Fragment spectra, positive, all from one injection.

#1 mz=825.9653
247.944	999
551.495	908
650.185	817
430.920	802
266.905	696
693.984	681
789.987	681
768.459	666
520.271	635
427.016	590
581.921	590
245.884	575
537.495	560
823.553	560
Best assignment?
Unknown. RT = 7.1 min

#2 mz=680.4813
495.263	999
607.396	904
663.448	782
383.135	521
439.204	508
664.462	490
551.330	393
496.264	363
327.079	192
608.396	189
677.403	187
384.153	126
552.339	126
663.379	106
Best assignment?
The ion is C42H67NO4P+. RT = 9.2 min.
Assigned peaks: 439.204 C26H32O4P+; 495.263 C30H40O4P+; 551.330 C34H48O4P+; 607.396 C38H56O4P+; 663.448 C42H64O4P+

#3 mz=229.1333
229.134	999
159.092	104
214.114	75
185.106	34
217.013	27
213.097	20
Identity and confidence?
Likely formula C14H16N2O ([M+H]+, ion C14H17N2O+). RT = 4.0 min.
Assigned peaks: 159.092 C10H11N2+; 185.106 C12H13N2+; 229.134 C14H17N2O+ precursor
Chance of each structure for C14H16N2O [M+H]+: 44% 7-methoxy-1,2,3,4-tetrahydroacridin-9-amine, COc1ccc2nc3c(c(N)c2c1)CCCC3; 56% not listed

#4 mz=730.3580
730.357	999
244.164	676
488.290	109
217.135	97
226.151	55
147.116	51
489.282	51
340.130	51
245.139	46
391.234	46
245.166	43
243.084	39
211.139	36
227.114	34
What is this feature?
Likely formula C35H51N7O8S ([M+H]+, ion C35H52N7O8S+). RT = 3.0 min.
Assigned peaks: 147.116 C11H15+; 211.139 C6H19N4O4+; 226.151 C6H20N5O4+; 244.164 C11H22N3O3+; 730.357 C35H52N7O8S+ precursor
Chance of each structure for C35H51N7O8S [M+H]+: 22% CSCCC(NC(=O)C1CCC(=O)N1)C(=O)N1CCCC1C(=O)NC(Cc1ccccc1)C(=O)N1CCCC1C(=O)NC(CCCCN)C(=O)O (in silico); 78% not listed

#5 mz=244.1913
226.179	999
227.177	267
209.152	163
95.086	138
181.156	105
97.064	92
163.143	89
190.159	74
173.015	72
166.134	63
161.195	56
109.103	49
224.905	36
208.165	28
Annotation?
Likely formula C13H25NO3 ([M+H]+, ion C13H26NO3+). RT = 4.1 min.
Assigned peaks: 95.086 C7H11+; 97.064 C6H9O+; 181.156 C12H21O+; 190.159 C13H20N+; 209.152 C13H21O2+; 226.179 C13H24NO2+

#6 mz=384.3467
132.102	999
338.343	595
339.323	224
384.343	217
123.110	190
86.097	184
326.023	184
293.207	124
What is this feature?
Likely formula C23H45NO3 ([M+H]+, ion C23H46NO3+). RT = 7.8 min.
Assigned peaks: 86.097 C5H12N+; 132.102 C6H14NO2+; 338.343 C22H44NO+; 339.323 C22H43O2+; 384.343 C23H46NO3+ precursor

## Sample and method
Organism: Staphylococcus aureus
Acquired on: maXis
Study design: Staphylococcus aureus isolates were obtained from patients with atopic dermatitis, from lesional and nonlesional skin sites. Extracts were analysed by LC-MS/MS to profile the metabolites of the isolates.
Preparation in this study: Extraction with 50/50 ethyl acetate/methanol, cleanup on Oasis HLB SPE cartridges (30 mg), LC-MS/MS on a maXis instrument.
Material: bacterial isolate extract
Clinical group: atopic dermatitis
Extract: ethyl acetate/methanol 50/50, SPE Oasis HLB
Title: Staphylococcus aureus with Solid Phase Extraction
